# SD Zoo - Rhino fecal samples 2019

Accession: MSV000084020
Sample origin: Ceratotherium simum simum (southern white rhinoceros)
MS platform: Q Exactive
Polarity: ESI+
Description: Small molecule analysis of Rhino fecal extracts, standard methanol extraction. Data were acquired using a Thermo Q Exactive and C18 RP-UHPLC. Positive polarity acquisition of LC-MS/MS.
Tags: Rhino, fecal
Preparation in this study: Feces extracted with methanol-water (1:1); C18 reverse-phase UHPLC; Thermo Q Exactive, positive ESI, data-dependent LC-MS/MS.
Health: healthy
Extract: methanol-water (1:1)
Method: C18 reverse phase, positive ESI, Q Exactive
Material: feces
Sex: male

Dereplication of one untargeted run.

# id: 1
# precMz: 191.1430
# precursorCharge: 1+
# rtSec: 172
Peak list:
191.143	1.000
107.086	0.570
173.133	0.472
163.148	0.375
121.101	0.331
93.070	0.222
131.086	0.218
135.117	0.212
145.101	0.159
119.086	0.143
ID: Composition C13H19O+; not identified further.
Peak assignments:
93.070 C7H9+ loss of C6H10O
107.086 C8H11+ loss of C5H8O
119.086 C9H11+ loss of C4H8O
121.101 C9H13+ loss of C4H6O
131.086 C10H11+ loss of C3H8O
135.117 C10H15+ loss of C3H4O
145.101 C11H13+ loss of C2H6O
163.148 C12H19+ loss of CO
173.133 C13H17+ loss of H2O
191.143 C13H19O+ precursor

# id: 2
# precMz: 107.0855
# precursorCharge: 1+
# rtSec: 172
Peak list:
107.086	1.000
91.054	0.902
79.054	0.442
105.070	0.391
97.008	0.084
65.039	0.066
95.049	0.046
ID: Composition C8H11+; not identified further.
Peak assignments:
65.039 C5H5+ loss of C3H6
79.054 C6H7+ loss of C2H4
91.054 C7H7+ loss of CH4
107.086 C8H11+ precursor

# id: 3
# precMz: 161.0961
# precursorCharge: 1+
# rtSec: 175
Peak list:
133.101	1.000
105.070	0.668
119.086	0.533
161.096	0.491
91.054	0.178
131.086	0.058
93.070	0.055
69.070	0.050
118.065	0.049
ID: Composition C11H13O+; not identified further.
Peak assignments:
69.070 C5H9+ loss of C6H4O
91.054 C7H7+ loss of C4H6O
93.070 C7H9+ loss of C4H4O
105.070 C8H9+ loss of C3H4O
119.086 C9H11+ loss of C2H2O
131.086 C10H11+ loss of CH2O
133.101 C10H13+ loss of CO
161.096 C11H13O+ precursor

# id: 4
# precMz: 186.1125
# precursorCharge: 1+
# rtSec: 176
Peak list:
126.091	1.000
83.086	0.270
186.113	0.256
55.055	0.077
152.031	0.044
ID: Likely formula C9H15NO3 ([M+H]+, ion C9H16NO3+).
Peak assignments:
55.055 C4H7+
83.086 C6H11+
126.091 C7H12NO+ loss of C2H4O2
186.113 C9H16NO3+ precursor

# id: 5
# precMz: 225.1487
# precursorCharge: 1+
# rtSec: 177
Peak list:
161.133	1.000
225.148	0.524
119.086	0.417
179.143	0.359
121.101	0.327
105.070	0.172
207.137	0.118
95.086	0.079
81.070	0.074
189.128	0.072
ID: Likely formula C13H20O3 ([M+H]+, ion C13H21O3+).
Peak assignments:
81.070 C6H9+
95.086 C7H11+
105.070 C8H9+
119.086 C9H11+
121.101 C9H13+
161.133 C12H17+ loss of CH2O2 + H2O
179.143 C12H19O+ loss of CH2O2
189.128 C13H17O+ loss of 2 H2O
225.148 C13H21O3+ precursor

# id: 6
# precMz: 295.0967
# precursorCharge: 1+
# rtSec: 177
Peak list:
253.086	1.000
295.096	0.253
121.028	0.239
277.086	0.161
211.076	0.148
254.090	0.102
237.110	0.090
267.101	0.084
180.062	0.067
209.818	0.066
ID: Composition C18H15O4+; not identified further.
Peak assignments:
121.028 C7H5O2+
211.076 C14H11O2+ loss of C4H4O2
253.086 C16H13O3+ loss of C2H2O
277.086 C18H13O3+ loss of H2O
295.096 C18H15O4+ precursor

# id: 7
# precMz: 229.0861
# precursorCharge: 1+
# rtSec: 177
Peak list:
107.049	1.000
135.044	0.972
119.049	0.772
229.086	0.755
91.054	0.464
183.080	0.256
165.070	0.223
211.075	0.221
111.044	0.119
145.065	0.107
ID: Composition C14H13O3+; not identified further. Likely class: Stilbenes.
Peak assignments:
91.054 C7H7+
107.049 C7H7O+
111.044 C6H7O2+
119.049 C8H7O+
135.044 C8H7O2+ loss of C6H6O
145.065 C10H9O+ loss of C4H4O2
165.070 C13H9+ loss of CH2O2 + H2O
183.080 C13H11O+ loss of CH2O2
211.075 C14H11O2+ loss of H2O
229.086 C14H13O3+ precursor

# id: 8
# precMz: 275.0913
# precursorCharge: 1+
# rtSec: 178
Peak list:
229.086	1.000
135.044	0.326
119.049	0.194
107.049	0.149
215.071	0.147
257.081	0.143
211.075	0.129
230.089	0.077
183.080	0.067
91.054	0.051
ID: Likely formula C15H14O5 ([M+H]+, ion C15H15O5+). Likely class: Stilbenes.
Peak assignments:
91.054 C7H7+
107.049 C7H7O+
119.049 C8H7O+
135.044 C8H7O2+
183.080 C13H11O+ loss of C2H4O4
211.075 C14H11O2+ loss of CH2O2 + H2O
215.071 C13H11O3+ loss of C2H4O2
229.086 C14H13O3+ loss of CH2O2
257.081 C15H13O4+ loss of H2O

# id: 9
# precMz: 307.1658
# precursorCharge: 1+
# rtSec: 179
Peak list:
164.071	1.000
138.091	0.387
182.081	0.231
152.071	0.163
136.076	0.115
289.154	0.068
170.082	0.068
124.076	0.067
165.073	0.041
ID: Composition C16H23N2O4+; not identified further.
Peak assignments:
124.076 C7H10NO+
136.076 C8H10NO+
138.091 C8H12NO+
152.071 C8H10NO2+
164.071 C9H10NO2+
170.082 C8H12NO3+
182.081 C9H12NO3+
289.154 C16H21N2O3+ loss of H2O

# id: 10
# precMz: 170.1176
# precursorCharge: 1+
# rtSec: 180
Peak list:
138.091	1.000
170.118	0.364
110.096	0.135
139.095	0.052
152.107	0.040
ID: Likely formula C9H15NO2 ([M+H]+, ion C9H16NO2+).
Peak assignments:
110.096 C7H12N+ loss of C2H4O2
138.091 C8H12NO+ loss of CH4O
152.107 C9H14NO+ loss of H2O
170.118 C9H16NO2+ precursor

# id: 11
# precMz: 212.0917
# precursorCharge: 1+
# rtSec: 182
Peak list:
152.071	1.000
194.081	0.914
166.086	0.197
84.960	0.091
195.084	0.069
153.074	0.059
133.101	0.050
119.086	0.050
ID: Likely formula C10H13NO4 ([M+H]+, ion C10H14NO4+).
Peak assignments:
119.086 C9H11+ loss of CH3NO4
152.071 C8H10NO2+ loss of C2H4O2
166.086 C9H12NO2+ loss of CH2O2
194.081 C10H12NO3+ loss of H2O
Structure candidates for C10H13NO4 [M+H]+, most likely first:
3-[4-(2-carboxyethyl)-1H-pyrrol-3-yl]propanoic acid, O=C(O)CCc1c[nH]cc1CCC(=O)O: 0.24
3-[4-(carboxymethyl)-5-methyl-1H-pyrrol-3-yl]propanoic acid, Cc1[nH]cc(CCC(=O)O)c1CC(=O)O: 0.04
Farinomalein, CC(C)C1=CC(=O)N(CCC(=O)O)C1=O: 0.03
other: 0.69

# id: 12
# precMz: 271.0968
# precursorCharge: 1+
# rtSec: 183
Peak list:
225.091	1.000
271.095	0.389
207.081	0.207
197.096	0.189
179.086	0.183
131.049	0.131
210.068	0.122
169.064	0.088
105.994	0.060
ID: Likely formula C16H14O4 ([M+H]+, ion C16H15O4+).
Peak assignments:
131.049 C9H7O+
169.064 C12H9O+
179.086 C14H11+ loss of C2H4O4
197.096 C14H13O+ loss of C2H2O3
207.081 C15H11O+ loss of CH2O2 + H2O
210.068 C14H10O2+•
225.091 C15H13O2+ loss of CH2O2
271.095 C16H15O4+ precursor
Structure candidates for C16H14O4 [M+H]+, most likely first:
2-(6-hydroxy-9H-xanthen-3-yl)propanoic acid, CC(C(=O)O)c1ccc2c(c1)Oc1cc(O)ccc1C2: 0.15
O=C(O)Cc1cc(O)cc(C=Cc2ccc(O)cc2)c1: 0.08
2-[3-(3-hydroxybenzoyl)phenyl]propanoic acid, CC(C(=O)O)c1cccc(C(=O)c2cccc(O)c2)c1: 0.03
other: 0.74

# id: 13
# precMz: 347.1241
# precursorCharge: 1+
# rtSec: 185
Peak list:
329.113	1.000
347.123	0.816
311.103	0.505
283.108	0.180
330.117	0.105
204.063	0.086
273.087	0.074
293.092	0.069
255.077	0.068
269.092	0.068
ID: Likely formula C17H18N2O6 ([M+H]+, ion C17H19N2O6+).
Peak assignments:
255.077 C14H11N2O3+ loss of C3H8O3
269.092 C15H13N2O3+ loss of C2H6O3
273.087 C14H13N2O4+ loss of C3H6O2
283.108 C16H15N2O3+ loss of CH2O2 + H2O
293.092 C17H13N2O3+ loss of 3 H2O
311.103 C17H15N2O4+ loss of 2 H2O
329.113 C17H17N2O5+ loss of H2O
347.123 C17H19N2O6+ precursor
Structure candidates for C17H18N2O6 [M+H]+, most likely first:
O=Cc1cc(CCC(=O)O)c(Cc2[nH]c(C=O)cc2CCC(=O)O)[nH]1: 0.21
other: 0.79

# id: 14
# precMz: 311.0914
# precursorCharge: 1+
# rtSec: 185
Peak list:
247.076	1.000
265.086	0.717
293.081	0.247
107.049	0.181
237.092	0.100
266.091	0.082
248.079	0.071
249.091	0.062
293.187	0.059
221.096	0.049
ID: Composition C18H15O5+; not identified further.
Peak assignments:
107.049 C7H7O+
221.096 C16H13O+ loss of C2H2O4
237.092 C16H13O2+ loss of C2H2O3
247.076 C17H11O2+ loss of CH2O2 + H2O
249.091 C17H13O2+ loss of CH2O3
265.086 C17H13O3+ loss of CH2O2
293.081 C18H13O4+ loss of H2O

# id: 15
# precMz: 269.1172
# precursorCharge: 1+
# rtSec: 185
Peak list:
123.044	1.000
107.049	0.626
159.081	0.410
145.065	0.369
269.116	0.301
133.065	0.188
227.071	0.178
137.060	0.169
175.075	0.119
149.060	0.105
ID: Likely formula C17H16O3 ([M+H]+, ion C17H17O3+).
Peak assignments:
107.049 C7H7O+
123.044 C7H7O2+
133.065 C9H9O+
137.060 C8H9O2+
145.065 C10H9O+
149.060 C9H9O2+
159.081 C11H11O+
175.075 C11H11O2+ loss of C6H6O
227.071 C14H11O3+ loss of C3H6
269.116 C17H17O3+ precursor

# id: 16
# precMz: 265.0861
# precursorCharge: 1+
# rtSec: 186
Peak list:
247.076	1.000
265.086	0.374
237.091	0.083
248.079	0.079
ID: Composition C17H13O3+; not identified further.
Peak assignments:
237.091 C16H13O2+ loss of CO
247.076 C17H11O2+ loss of H2O
265.086 C17H13O3+ precursor

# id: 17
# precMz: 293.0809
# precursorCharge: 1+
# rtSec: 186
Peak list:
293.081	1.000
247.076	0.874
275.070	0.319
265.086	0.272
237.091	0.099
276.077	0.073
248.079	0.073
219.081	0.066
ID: Composition C18H13O4+; not identified further.
Peak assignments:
219.081 C16H11O+ loss of C2H2O3
237.091 C16H13O2+ loss of C2O2
247.076 C17H11O2+ loss of CH2O2
265.086 C17H13O3+ loss of CO
275.070 C18H11O3+ loss of H2O
293.081 C18H13O4+ precursor

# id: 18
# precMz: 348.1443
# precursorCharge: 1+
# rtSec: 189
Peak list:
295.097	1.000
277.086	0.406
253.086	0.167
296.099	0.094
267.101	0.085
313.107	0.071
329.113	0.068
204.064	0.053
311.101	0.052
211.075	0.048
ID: Likely formula C18H18O6 ([M+NH4]+, ion C18H22NO6+).
Peak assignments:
211.075 C14H11O2+
253.086 C16H13O3+ loss of C2H9NO3
267.101 C17H15O3+ loss of CH7NO3
277.086 C18H13O3+ loss of H9NO3
295.097 C18H15O4+ loss of 2 H2O + NH3
313.107 C18H17O5+ loss of H2O + NH3
Structure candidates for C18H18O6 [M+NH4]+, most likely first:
O=C(O)CCc1ccc(Oc2cc(CCC(=O)O)ccc2O)cc1: 0.09
O=C(O)CCc1ccc(O)c(-c2cc(CCC(=O)O)ccc2O)c1: 0.08
O=C(O)CC(c1cccc(O)c1)C(CC(=O)O)c1cccc(O)c1 (in silico): 0.03
other: 0.80

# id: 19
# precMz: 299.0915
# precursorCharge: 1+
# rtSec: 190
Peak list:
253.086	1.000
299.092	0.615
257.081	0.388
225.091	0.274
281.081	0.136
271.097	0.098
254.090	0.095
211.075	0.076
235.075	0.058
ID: Composition C17H15O5+; not identified further.
Peak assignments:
211.075 C14H11O2+ loss of C3H4O3
225.091 C15H13O2+ loss of C2H2O3
235.075 C16H11O2+ loss of CH2O2 + H2O
253.086 C16H13O3+ loss of CH2O2
257.081 C15H13O4+ loss of C2H2O
271.097 C16H15O4+ loss of CO
281.081 C17H13O4+ loss of H2O
299.092 C17H15O5+ precursor

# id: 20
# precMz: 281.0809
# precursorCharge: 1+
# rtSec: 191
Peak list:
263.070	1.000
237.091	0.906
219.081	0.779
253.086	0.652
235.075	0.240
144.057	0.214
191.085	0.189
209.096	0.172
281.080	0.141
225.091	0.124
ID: Composition C17H13O4+; not identified further.
Peak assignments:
144.057 C10H8O+•
191.085 C15H11+ loss of C2H2O4
209.096 C15H13O+ loss of C2O3
219.081 C16H11O+ loss of CH2O3
225.091 C15H13O2+ loss of C2O2
235.075 C16H11O2+ loss of CH2O2
237.091 C16H13O2+ loss of CO2
253.086 C16H13O3+ loss of CO
263.070 C17H11O3+ loss of H2O
281.080 C17H13O4+ precursor

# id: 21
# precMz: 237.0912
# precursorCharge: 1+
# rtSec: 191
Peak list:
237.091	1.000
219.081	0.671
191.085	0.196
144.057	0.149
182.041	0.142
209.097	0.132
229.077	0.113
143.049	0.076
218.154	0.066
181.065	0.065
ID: Composition C16H13O2+; not identified further. Likely class: Naphthalenes.
Peak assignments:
143.049 C10H7O+ loss of C6H6O
144.057 C10H8O+•
181.065 C13H9O+ loss of C3H4O
191.085 C15H11+ loss of CH2O2
209.097 C15H13O+ loss of CO
219.081 C16H11O+ loss of H2O
237.091 C16H13O2+ precursor

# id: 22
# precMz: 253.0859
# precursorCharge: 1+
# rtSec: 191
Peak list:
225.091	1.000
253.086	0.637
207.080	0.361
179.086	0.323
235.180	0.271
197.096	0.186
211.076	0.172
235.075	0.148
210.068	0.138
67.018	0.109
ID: Composition C16H13O3+; not identified further. May be an in-source fragment.
Peak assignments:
67.018 C4H3O+
179.086 C14H11+ loss of C2H2O3
197.096 C14H13O+ loss of C2O2
207.080 C15H11O+ loss of CH2O2
210.068 C14H10O2+•
211.076 C14H11O2+ loss of C2H2O
225.091 C15H13O2+ loss of CO
235.075 C16H11O2+ loss of H2O
253.086 C16H13O3+ precursor

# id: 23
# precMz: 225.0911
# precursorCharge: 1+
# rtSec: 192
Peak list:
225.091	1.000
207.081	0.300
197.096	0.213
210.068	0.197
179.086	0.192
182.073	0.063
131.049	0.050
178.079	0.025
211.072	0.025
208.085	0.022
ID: Composition C15H13O2+; not identified further.
Peak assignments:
131.049 C9H7O+ loss of C6H6O
179.086 C14H11+ loss of CH2O2
182.073 C13H10O+•
197.096 C14H13O+ loss of CO
207.081 C15H11O+ loss of H2O
210.068 C14H10O2+•
225.091 C15H13O2+ precursor

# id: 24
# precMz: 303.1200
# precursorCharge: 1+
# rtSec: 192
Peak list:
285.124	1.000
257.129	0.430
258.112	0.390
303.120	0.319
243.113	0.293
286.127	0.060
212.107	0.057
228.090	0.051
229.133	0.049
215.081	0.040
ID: Not annotated.

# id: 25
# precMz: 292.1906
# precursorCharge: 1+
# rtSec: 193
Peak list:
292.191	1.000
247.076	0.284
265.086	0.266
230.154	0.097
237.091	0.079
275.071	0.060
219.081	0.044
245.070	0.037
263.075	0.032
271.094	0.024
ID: Unassigned.

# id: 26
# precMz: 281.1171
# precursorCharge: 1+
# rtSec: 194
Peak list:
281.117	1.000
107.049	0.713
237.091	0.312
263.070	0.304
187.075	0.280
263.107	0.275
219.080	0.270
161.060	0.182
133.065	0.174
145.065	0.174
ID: Composition C18H17O3+; not identified further.
Peak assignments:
107.049 C7H7O+
133.065 C9H9O+
145.065 C10H9O+
161.060 C10H9O2+
187.075 C12H11O2+ loss of C6H6O
219.080 C16H11O+ loss of C2H6O2
237.091 C16H13O2+ loss of C2H4O
263.107 C18H15O2+ loss of H2O
281.117 C18H17O3+ precursor
Structure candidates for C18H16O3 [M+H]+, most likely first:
CC1c2cc(C=CC=O)ccc2OC1c1ccc(O)cc1: 0.49
Oc1ccc(C2Oc3ccc(O)cc3C3=CCCC32)cc1: 0.06
O=CC(=Cc1ccc(O)cc1)CC=Cc1ccc(O)cc1: 0.06
other: 0.39

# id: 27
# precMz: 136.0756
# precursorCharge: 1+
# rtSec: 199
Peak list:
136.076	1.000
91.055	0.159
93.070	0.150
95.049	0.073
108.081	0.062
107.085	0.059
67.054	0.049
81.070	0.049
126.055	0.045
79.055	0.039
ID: Composition C8H10NO+; not identified further.
Peak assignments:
67.054 C5H7+ loss of C3H3NO
79.055 C6H7+ loss of C2H3NO
81.070 C6H9+ loss of C2HNO
91.055 C7H7+ loss of CH3NO
93.070 C7H9+ loss of HNCO
95.049 C6H7O+ loss of C2H3N
108.081 C7H10N+ loss of CO
136.076 C8H10NO+ precursor

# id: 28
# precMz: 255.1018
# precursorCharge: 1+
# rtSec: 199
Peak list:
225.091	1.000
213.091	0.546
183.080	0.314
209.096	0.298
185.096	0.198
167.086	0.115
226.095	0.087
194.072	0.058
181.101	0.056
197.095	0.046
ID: Likely formula C16H14O3 ([M+H]+, ion C16H15O3+).
Peak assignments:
167.086 C13H11+ loss of C3H4O3
181.101 C14H13+ loss of C2H2O3
183.080 C13H11O+ loss of C3H4O2
185.096 C13H13O+ loss of C3H2O2
197.095 C14H13O+ loss of C2H2O2
209.096 C15H13O+ loss of CH2O2
213.091 C14H13O2+ loss of C2H2O
225.091 C15H13O2+ loss of CH2O

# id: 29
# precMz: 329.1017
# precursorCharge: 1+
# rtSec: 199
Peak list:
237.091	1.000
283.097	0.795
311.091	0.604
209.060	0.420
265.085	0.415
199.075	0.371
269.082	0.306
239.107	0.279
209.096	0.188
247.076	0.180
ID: Likely formula C18H16O6 ([M+H]+, ion C18H17O6+).
Peak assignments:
199.075 C13H11O2+
209.060 C14H9O2+
209.096 C15H13O+
237.091 C16H13O2+ loss of C2H4O4
239.107 C16H15O2+ loss of C2H2O4
247.076 C17H11O2+ loss of CH6O4
265.085 C17H13O3+ loss of CH2O2 + H2O
269.082 C16H13O4+ loss of C2H4O2
283.097 C17H15O4+ loss of CH2O2
311.091 C18H15O5+ loss of H2O

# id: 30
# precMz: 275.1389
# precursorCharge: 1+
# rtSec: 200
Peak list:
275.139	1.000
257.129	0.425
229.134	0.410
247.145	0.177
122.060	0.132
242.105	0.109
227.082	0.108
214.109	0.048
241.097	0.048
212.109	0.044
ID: Likely formula C15H18N2O3 ([M+H]+, ion C15H19N2O3+).
Peak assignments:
122.060 C7H8NO+
227.082 C13H11N2O2+ loss of C2H8O
229.134 C14H17N2O+ loss of CH2O2
241.097 C14H13N2O2+ loss of CH6O
242.105 C14H14N2O2+•
247.145 C14H19N2O2+ loss of CO
257.129 C15H17N2O2+ loss of H2O
275.139 C15H19N2O3+ precursor

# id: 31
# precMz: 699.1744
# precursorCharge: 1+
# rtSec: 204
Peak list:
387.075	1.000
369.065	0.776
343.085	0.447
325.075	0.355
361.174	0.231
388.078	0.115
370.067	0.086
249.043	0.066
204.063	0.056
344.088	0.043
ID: Unassigned.

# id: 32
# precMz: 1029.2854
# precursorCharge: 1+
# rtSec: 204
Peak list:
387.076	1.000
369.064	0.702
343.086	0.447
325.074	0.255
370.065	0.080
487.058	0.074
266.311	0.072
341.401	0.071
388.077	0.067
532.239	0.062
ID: Unknown.

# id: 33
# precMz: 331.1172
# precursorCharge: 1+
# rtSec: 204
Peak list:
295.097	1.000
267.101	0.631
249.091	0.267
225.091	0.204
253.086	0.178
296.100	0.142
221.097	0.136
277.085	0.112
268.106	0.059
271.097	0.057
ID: Likely formula C18H18O6 ([M+H]+, ion C18H19O6+).
Peak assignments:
221.097 C16H13O+
225.091 C15H13O2+
249.091 C17H13O2+ loss of CH6O4
253.086 C16H13O3+ loss of C2H6O3
267.101 C17H15O3+ loss of CH2O2 + H2O
271.097 C16H15O4+ loss of C2H4O2
295.097 C18H15O4+ loss of 2 H2O
Structure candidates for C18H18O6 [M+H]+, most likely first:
O=C(O)CCc1ccc(O)c(-c2cc(CCC(=O)O)ccc2O)c1: 0.26
O=C(O)CCc1ccc(Oc2cc(CCC(=O)O)ccc2O)cc1: 0.08
other: 0.66

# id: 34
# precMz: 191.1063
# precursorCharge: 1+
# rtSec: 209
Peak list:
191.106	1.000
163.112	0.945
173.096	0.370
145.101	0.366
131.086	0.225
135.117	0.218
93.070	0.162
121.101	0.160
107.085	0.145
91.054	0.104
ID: Composition C12H15O2+; not identified further.
Peak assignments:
91.054 C7H7+
93.070 C7H9+ loss of C5H6O2
107.085 C8H11+ loss of C4H4O2
121.101 C9H13+ loss of C3H2O2
131.086 C10H11+ loss of C2H4O2
135.117 C10H15+ loss of C2O2
145.101 C11H13+ loss of CH2O2
163.112 C11H15O+ loss of CO
173.096 C12H13O+ loss of H2O
191.106 C12H15O2+ precursor
Structure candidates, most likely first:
CCC=Cc1oc(O)c2c1CCC=C2 as [M+H]+: 0.09
O=C1CC2CCC(=O)C2CC=CCCO1 as [M+H-H2O]+: 0.05
O=C(O)CCCCCCC1=CC=CC1=O as [M+H-H2O]+ (in silico): 0.04
other: 0.82

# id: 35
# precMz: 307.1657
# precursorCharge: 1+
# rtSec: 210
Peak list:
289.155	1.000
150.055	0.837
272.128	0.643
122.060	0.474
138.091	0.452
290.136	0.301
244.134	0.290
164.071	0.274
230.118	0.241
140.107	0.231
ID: Composition C16H23N2O4+; not identified further.
Peak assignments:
122.060 C7H8NO+
138.091 C8H12NO+
140.107 C8H14NO+
150.055 C8H8NO2+
164.071 C9H10NO2+
230.118 C14H16NO2+ loss of C2H7NO2
244.134 C15H18NO2+ loss of CH5NO2
272.128 C16H18NO3+ loss of H2O + NH3
289.155 C16H21N2O3+ loss of H2O

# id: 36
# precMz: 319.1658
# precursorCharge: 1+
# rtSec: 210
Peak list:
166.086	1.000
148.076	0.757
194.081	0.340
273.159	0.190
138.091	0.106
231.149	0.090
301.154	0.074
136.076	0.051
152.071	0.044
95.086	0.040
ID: Likely formula C17H22N2O4 ([M+H]+, ion C17H23N2O4+).
Peak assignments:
95.086 C7H11+
136.076 C8H10NO+
138.091 C8H12NO+
148.076 C9H10NO+
152.071 C8H10NO2+
166.086 C9H12NO2+
194.081 C10H12NO3+
231.149 C14H19N2O+ loss of C3H4O3
273.159 C16H21N2O2+ loss of CH2O2
301.154 C17H21N2O3+ loss of H2O

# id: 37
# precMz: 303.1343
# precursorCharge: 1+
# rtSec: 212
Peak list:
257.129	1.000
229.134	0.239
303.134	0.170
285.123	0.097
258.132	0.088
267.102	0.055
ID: Likely formula C16H18N2O4 ([M+H]+, ion C16H19N2O4+).
Peak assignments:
229.134 C14H17N2O+ loss of C2H2O3
257.129 C15H17N2O2+ loss of CH2O2
285.123 C16H17N2O3+ loss of H2O
303.134 C16H19N2O4+ precursor
Structure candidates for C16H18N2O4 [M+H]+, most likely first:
C=CC1=C(C)C(=CC2=C(C)C(CCC(=O)O)C(=O)N2)NC1=O: 0.10
CCC1=C(C)C(=O)NC1=CC1=NC(=O)C(CCC(=O)O)=C1C (in silico): 0.07
other: 0.83

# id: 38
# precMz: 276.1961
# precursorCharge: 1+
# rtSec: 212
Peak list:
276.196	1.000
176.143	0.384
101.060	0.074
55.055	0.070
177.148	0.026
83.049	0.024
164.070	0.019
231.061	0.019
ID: Composition C17H26NO2+; not identified further.
Peak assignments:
55.055 C4H7+
83.049 C5H7O+
101.060 C5H9O2+
164.070 C9H10NO2+
176.143 C12H18N+
276.196 C17H26NO2+ precursor
